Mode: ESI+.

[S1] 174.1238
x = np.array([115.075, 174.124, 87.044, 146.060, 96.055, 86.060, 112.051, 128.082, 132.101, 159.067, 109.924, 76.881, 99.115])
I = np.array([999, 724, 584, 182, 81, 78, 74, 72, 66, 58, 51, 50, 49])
ann = ["C6H11O2+", "C7H16N3O2+ (precursor)", "C4H7O2+", "", "C4H6N3+", "C4H8NO+", "C4H6N3O+", "C5H10N3O+", "C6H14NO2+", "", "", "", ""]
What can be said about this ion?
Likely formula C7H15N3O2 ([M+H]+, ion C7H16N3O2+). RT 0.6 min.
Structure candidates for C7H15N3O2 [M+H]+, most likely first: ethyl 4-(diaminomethylideneamino)butanoate, CCOC(=O)CCCNC(=N)N (in silico) (0.17); other (0.83)

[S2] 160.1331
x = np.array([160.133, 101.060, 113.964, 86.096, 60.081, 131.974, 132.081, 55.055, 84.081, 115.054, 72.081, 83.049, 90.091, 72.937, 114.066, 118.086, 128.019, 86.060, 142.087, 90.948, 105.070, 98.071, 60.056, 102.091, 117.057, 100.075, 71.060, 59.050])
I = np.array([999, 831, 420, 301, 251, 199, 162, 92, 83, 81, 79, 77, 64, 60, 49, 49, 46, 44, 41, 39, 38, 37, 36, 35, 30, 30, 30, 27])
ann = ["C8H18NO2+ (precursor)", "C5H9O2+", "", "C5H12N+", "C3H10N+", "", "", "C4H7+", "C5H10N+", "", "C4H10N+", "C5H7O+", "C4H12NO+", "", "", "C5H12NO2+", "", "C4H8NO+", "", "", "", "", "", "C5H12NO+", "", "", "", ""]
Which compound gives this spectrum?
Composition C8H18NO2+; not identified further. RT 0.4 min.

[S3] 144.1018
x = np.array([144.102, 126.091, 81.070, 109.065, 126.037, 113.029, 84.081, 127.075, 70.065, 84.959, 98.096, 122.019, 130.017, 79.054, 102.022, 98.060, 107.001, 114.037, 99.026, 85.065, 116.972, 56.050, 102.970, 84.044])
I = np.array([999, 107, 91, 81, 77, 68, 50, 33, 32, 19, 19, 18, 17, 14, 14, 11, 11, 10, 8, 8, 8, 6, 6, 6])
ann = ["C7H14NO2+ (precursor)", "C7H12NO+", "C6H9+", "C7H9O+", "", "", "C5H10N+", "C7H11O2+", "C4H8N+", "", "C6H12N+", "", "", "C6H7+", "", "C5H8NO+", "", "", "", "C5H9O+", "", "C3H6N+", "", "C4H6NO+"]
Best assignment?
Composition C7H14NO2+; not identified further. RT 0.3 min.

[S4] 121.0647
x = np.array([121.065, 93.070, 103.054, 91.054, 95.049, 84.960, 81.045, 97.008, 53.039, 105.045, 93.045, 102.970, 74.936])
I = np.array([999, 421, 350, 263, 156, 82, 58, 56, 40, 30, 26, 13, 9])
ann = ["C8H9O+ (precursor)", "C7H9+", "C8H7+", "C7H7+", "C6H7O+", "", "", "", "C4H5+", "", "", "", ""]
Best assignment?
Composition C8H9O+; not identified further. RT 0.4 min.

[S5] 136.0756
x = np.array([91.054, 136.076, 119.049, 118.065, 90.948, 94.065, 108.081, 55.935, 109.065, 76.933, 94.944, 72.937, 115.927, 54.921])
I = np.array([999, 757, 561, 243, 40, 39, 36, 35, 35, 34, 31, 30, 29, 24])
ann = ["C7H7+", "C8H10NO+ (precursor)", "C8H7O+", "C8H8N+", "", "", "", "", "", "", "", "", "", ""]
Annotation?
Composition C8H10NO+; not identified further. Possibly formed in the source. RT 0.5 min.

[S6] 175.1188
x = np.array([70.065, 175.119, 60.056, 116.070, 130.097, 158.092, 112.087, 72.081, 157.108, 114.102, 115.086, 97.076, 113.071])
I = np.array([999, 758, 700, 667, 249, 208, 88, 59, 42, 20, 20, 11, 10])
ann = ["C4H8N+", "C6H15N4O2+ (precursor)", "", "C5H10NO2+ (piece *CCCC(N)C(=O)O)", "C5H12N3O+", "C6H12N3O2+", "C5H10N3+", "C4H10N+", "C6H13N4O+", "C5H12N3+", "C5H11N2O+", "", "C5H9N2O+"]
What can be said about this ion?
[M+H]+, C6H14N4O2, NC(N)=NCCCC(N)C(=O)O, Arginine [level 2]. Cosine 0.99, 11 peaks. RT 0.3 min.

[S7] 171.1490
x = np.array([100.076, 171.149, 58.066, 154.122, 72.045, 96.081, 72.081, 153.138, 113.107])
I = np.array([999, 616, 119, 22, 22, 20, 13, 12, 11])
ann = ["C5H10NO+", "C9H19N2O+ (precursor)", "C3H8N+", "", "", "", "", "", ""]
Identity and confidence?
Composition C9H19N2O+; not identified further. RT 0.3 min.

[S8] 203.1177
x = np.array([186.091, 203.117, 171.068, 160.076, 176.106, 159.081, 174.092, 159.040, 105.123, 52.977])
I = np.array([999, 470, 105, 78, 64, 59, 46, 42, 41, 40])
ann = ["C12H12NO+", "C12H15N2O+ (precursor)", "C11H9NO+•", "C10H10NO+", "C11H14NO+", "C11H11O+", "C11H12NO+", "", "", ""]
Annotation?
Composition C12H15N2O+; not identified further. RT 0.6 min.

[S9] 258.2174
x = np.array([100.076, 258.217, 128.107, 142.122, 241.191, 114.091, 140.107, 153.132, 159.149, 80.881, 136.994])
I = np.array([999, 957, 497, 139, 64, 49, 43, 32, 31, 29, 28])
ann = ["C5H10NO+", "C13H28N3O2+ (precursor)", "C7H14NO+", "C8H16NO+", "C13H25N2O2+", "C6H12NO+", "C8H14NO+", "", "", "", ""]
What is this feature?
Likely formula C13H27N3O2 ([M+H]+, ion C13H28N3O2+). RT 0.5 min.
Structure candidates for C13H27N3O2 [M+H]+, most likely first: CCCC(=O)NCCCCNCCCNC(C)=O (in silico) (0.12); CCCC(=O)NCCCNCCCCNC(C)=O (in silico) (0.07); other (0.81)

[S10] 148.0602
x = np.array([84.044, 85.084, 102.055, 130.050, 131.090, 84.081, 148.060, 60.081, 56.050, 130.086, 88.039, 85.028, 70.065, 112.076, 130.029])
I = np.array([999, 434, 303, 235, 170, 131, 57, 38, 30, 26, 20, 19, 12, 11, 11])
ann = ["C4H6NO+", "", "C4H8NO2+", "C5H8NO3+", "", "", "C5H10NO4+ (precursor)", "", "", "", "", "", "", "", ""]
Annotation?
[M+H]+ of C5H9NO4: glutamic acid, NC(CCC(=O)O)C(=O)O. RT 0.3 min.
Structure candidates for C5H9NO4 [M+H]+, most likely first: glutamic acid, NC(CCC(=O)O)C(=O)O (0.90); other (0.10)

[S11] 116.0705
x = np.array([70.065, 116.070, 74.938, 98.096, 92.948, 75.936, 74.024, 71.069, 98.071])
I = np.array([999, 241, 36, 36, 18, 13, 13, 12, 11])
ann = ["C4H8N+", "C5H10NO2+ (precursor)", "", "", "", "", "", "", ""]
Identity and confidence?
Composition C5H10NO2+; not identified further. Possibly formed in the source. RT 0.3 min.

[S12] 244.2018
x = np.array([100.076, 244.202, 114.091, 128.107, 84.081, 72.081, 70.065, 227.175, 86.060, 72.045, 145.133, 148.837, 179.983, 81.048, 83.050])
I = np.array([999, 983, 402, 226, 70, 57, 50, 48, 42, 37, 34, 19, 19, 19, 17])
ann = ["C5H10NO+", "C12H26N3O2+ (precursor)", "C6H12NO+", "C7H14NO+", "C5H10N+", "C4H10N+", "C4H8N+", "C12H23N2O2+", "C4H8NO+", "", "", "", "", "", ""]
Identity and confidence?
Likely formula C12H25N3O2 ([M+H]+, ion C12H26N3O2+). RT 0.4 min.
Structure candidates for C12H25N3O2 [M+H]+, most likely first: CCC(=O)NCCCCNCCCNC(C)=O (in silico) (0.17); CCC(=O)NCCCNCCCCNC(C)=O (in silico) (0.04); other (0.79)

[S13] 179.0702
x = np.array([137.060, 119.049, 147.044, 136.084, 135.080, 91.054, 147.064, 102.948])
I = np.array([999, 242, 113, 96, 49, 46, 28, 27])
ann = ["C8H9O2+", "C8H7O+", "C9H7O2+", "", "C9H11O+", "C7H7+", "", ""]
Best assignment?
Composition C10H11O3+; not identified further. RT 0.5 min.

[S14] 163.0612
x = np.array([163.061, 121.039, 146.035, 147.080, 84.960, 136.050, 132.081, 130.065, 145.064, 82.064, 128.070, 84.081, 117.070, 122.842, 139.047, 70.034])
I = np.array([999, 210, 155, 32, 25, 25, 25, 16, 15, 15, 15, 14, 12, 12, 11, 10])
ann = ["C7H7N4O+ (precursor)", "C6H5N2O+", "C7H4N3O+", "", "", "C6H6N3O+", "", "", "", "", "", "", "", "", "", ""]
Best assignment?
Likely formula C7H6N4O ([M+H]+, ion C7H7N4O+). RT 0.4 min.
Structure candidates for C7H6N4O [M+H]+, most likely first: 2-amino-4aH-pyrido[2,3-d]pyrimidin-4-one, NC1=NC(=O)C2C=CC=NC2=N1 (0.15); 2-amino-5-methylpyrrolo[2,3-d]pyrimidin-4-one, CC1=C2C(=O)N=C(N)N=C2N=C1 (0.08); 2-amino-4aH-pyrido[3,4-d]pyrimidin-4-one, NC1=NC(=O)C2C=CN=CC2=N1 (0.06); 2-amino-3H-pyrido[4,3-d]pyrimidin-4-one, Nc1nc2ccncc2c(=O)[nH]1 (0.04); other (0.67)

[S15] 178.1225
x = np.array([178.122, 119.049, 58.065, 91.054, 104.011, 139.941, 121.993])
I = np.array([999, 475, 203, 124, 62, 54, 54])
ann = ["C11H16NO+ (precursor)", "C8H7O+", "C3H8N+", "C7H7+", "", "", ""]
Which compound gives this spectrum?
Composition C11H16NO+; not identified further. RT 1.2 min.
Structure candidates for C11H16NO [M]+, most likely first: (3-formylphenyl)methyl-trimethylazanium, C[N+](C)(C)Cc1cccc(C=O)c1 (0.34); (2-formylphenyl)methyl-trimethylazanium, C[N+](C)(C)Cc1ccccc1C=O (0.27); trimethyl(phenacyl)azanium, C[N+](C)(C)CC(=O)c1ccccc1 (0.16); (4-formylphenyl)methyl-trimethylazanium, C[N+](C)(C)Cc1ccc(C=O)cc1 (0.04); other (0.19)

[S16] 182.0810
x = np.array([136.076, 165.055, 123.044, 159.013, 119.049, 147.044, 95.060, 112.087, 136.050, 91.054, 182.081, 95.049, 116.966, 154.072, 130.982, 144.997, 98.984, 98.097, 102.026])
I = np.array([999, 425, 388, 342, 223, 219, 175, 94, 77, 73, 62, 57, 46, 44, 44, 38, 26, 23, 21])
ann = ["C8H10NO+", "C9H9O3+", "C7H7O2+", "", "C8H7O+", "C9H7O2+", "", "", "", "C7H7+", "C9H12NO3+ (precursor)", "C6H7O+", "", "", "", "", "", "", ""]
Annotation?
Level 3: C9H11NO3 | [M+H]+ | Tyrosine or isomer | NC(Cc1ccc(O)cc1)C(=O)O. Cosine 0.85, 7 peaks. RT 0.4 min.

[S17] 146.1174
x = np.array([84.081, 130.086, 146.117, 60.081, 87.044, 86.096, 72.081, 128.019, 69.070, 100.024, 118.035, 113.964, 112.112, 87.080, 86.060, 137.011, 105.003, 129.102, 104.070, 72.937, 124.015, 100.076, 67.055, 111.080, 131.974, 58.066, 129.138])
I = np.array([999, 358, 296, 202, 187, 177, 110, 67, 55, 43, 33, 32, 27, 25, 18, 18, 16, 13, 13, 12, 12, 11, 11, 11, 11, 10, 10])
ann = ["C5H10N+", "C6H12NO2+", "C7H16NO2+ (precursor)", "C3H10N+", "C4H7O2+", "C5H12N+", "C4H10N+", "", "C5H9+", "", "", "", "", "", "", "", "", "", "", "", "", "", "", "", "", "", ""]
Identity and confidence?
Composition C7H16NO2+; not identified further. RT 0.3 min.
Structure candidates for C7H16NO2 [M]+, most likely first: Acetylcholine, CC(=O)OCC[N+](C)(C)C (0.15); 1-acetyloxyethyl(trimethyl)azanium, CC(=O)OC(C)[N+](C)(C)C (0.06); Deoxycarnitine, C[N+](C)(C)CCCC(=O)O (0.05); other (0.74)

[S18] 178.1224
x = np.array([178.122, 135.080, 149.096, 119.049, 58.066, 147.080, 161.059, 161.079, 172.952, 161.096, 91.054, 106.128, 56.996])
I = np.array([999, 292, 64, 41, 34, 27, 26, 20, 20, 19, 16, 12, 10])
ann = ["C11H16NO+ (precursor)", "C9H11O+", "C10H13O+", "C8H7O+", "C3H8N+", "C10H11O+", "", "", "", "C11H13O+", "C7H7+", "", ""]
Which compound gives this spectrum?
Likely formula C11H15NO ([M+H]+, ion C11H16NO+). Class: Tetrahydroisoquinolines. RT 0.4 min.
Structure candidates for C11H15NO [M+H]+, most likely first: 6-methoxy-2-methyl-3,4-dihydro-1H-isoquinoline, COc1ccc2c(c1)CCN(C)C2 (0.11); 7-methoxy-2-methyl-3,4-dihydro-1H-isoquinoline, COc1ccc2c(c1)CN(C)CC2 (0.10); 8-methoxy-2-methyl-3,4-dihydro-1H-isoquinoline, COc1cccc2c1CN(C)CC2 (0.04); 2,7-dimethyl-3,4-dihydro-1H-isoquinolin-6-ol, Cc1cc2c(cc1O)CCN(C)C2 (0.04); 2,7-dimethyl-3,4-dihydro-1H-isoquinolin-8-ol, Cc1ccc2c(c1O)CN(C)CC2 (0.04); other (0.67)

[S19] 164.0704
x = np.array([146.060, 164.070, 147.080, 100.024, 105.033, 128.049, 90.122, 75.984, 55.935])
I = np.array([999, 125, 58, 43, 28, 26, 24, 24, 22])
ann = ["C9H8NO+", "C9H10NO2+ (precursor)", "", "", "", "", "", "", ""]
What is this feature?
Likely formula C9H9NO2 ([M+H]+, ion C9H10NO2+). RT 1.1 min.

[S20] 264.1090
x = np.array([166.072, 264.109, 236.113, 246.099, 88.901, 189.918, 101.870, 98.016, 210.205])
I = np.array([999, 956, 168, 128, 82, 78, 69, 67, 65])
ann = ["C6H8N5O+", "C11H14N5O3+ (precursor)", "C10H14N5O2+", "C11H12N5O2+", "", "", "", "", ""]
What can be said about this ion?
Best ion formula, uncertain: C11H14N5O3+. RT 0.4 min.

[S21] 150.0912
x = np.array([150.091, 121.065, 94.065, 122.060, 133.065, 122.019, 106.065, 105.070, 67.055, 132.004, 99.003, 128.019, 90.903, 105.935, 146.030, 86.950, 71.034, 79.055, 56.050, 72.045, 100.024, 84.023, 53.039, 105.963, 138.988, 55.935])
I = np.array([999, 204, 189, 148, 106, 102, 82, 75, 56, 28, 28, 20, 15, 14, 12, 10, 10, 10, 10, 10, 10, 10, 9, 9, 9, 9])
ann = ["C9H12NO+ (precursor)", "C8H9O+", "C6H8N+", "C7H8NO+", "C9H9O+", "", "C7H8N+", "C8H9+", "C5H7+", "", "", "", "", "", "", "", "", "C6H7+", "C3H6N+", "C3H6NO+", "", "", "C4H5+", "", "", ""]
What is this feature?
Composition C9H12NO+; not identified further. RT 0.4 min.

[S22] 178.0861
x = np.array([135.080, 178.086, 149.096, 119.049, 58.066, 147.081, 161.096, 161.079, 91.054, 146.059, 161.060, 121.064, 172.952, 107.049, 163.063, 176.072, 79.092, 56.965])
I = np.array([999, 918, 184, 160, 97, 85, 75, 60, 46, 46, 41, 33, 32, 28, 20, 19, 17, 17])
ann = ["C9H11O+", "C10H12NO2+ (precursor)", "", "C8H7O+", "C3H8N+", "", "", "", "C7H7+", "C9H8NO+", "C10H9O2+", "", "", "", "", "", "", ""]
Which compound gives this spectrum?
Composition C10H12NO2+; not identified further. RT 0.5 min.

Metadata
Source given for the study: environmental samples
Acquired on: Q Exactive
Preparation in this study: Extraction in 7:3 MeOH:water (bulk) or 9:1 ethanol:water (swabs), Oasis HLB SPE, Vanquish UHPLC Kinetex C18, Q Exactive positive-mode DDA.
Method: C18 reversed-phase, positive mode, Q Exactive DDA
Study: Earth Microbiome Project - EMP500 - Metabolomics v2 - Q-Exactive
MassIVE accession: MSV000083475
